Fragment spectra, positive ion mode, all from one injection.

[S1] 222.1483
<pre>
50.0165, 349
51.0220, 898 C4H3+
52.0295, 136
53.0368, 577 C4H5+
55.0410, 138
63.0217, 494 C5H3+
65.0369, 447 C5H5+
66.0422, 79
67.0405, 637
68.0292, 197
77.0371, 911 C6H5+
78.0501, 93
79.0529, 682 C6H7+
80.0480, 106 C5H6N+
81.0321, 277 C5H5O+
89.0372, 549 C7H5+
91.0526, 1000 C7H7+
93.0573, 174
95.0354, 363
107.0326, 181
115.0574, 46
135.0274, 136
139.0589, 185
140.0434, 134
154.0649, 301
167.0620, 142
181.0694, 270
</pre>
Composition C13H20NO2+; not identified further. RT 1.3 min.

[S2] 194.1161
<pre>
51.0225, 1000 C4H3+
58.0644, 480 C3H8N+
61.0109, 165
63.0218, 563 C5H3+
64.9249, 103
65.0410, 181
74.0124, 106
75.0229, 220
77.0373, 608 C6H5+
78.0391, 158
80.0486, 134 C5H6N+
89.0383, 154 C7H5+
90.0382, 347
94.0642, 367 C6H8N+
102.0431, 214
107.0427, 106
115.0529, 221 C9H7+ (loss of C2H9NO2)
123.0782, 129
123.9885, 181
126.0425, 154
127.0524, 180 C10H7+ (loss of CH9NO2)
139.0523, 117
140.0471, 105
151.0525, 332
152.0603, 232
168.9263, 103
176.0471, 149
190.0598, 246
</pre>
Composition C11H16NO2+; not identified further. RT 1.6 min.
Chance of each structure for C11H15NO2 [M+H]+: 3,4-Methylenedioxy-N-methylamphetamine (MDMA), CNC(C)Cc1ccc2c(c1)OCO2 (10%) | something else (90%)

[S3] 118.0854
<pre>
53.9394, 101
57.0531, 96
58.0637, 1000 C3H8N+ (loss of C2H4O2)
63.9492, 223
</pre>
Composition C5H12NO2+; not identified further. RT 0.2 min.

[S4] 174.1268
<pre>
51.0223, 1000 C4H3+
52.0265, 73
55.9333, 106
55.9431, 25
63.0236, 267 C5H3+
64.0336, 79
65.0373, 543 C5H5+
66.0475, 67
67.0382, 95
75.0222, 107
77.0383, 654 C6H5+ (loss of C6H11N)
78.0410, 111
89.0387, 326 C7H5+ (loss of C5H11N)
90.0437, 126
91.0531, 333 C7H7+ (loss of C5H9N)
102.0437, 91
103.0490, 68
105.0703, 84 C8H9+ (loss of C4H7N)
115.0537, 395 C9H7+ (loss of C3H9N)
116.0463, 63
117.0547, 272
128.0566, 78
130.0645, 50 C9H8N+ (loss of C3H8)
131.0677, 155
142.0710, 21
144.0777, 29
</pre>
Composition C12H16N+; not identified further. RT 1.4 min.

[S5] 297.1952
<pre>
51.0209, 189
65.0372, 673 C5H5+
68.0471, 102
77.0383, 775 C6H5+
78.0398, 241
80.0493, 233 C5H6N+
81.0546, 110
91.0540, 1000 C7H7+
93.0549, 140
115.0790, 85
118.0628, 109
127.0518, 96
128.0507, 110
129.0678, 127 C10H9+
135.0516, 114
139.0533, 188 C11H7+
140.0573, 94
143.0724, 128
151.0506, 131
152.0592, 96
166.0638, 146 C12H8N+
167.0746, 361
169.0774, 119
178.0583, 251
179.0696, 105
180.0703, 83
181.0740, 186 C12H9N2+
277.2440, 95
</pre>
C19H25N2O+; most likely C19H24N2O as [M+H]+. No structure assigned. RT 1.7 min.

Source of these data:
Species: Antarctic bacteria
MS platform: Agilent QTOF
Medium: ES
Data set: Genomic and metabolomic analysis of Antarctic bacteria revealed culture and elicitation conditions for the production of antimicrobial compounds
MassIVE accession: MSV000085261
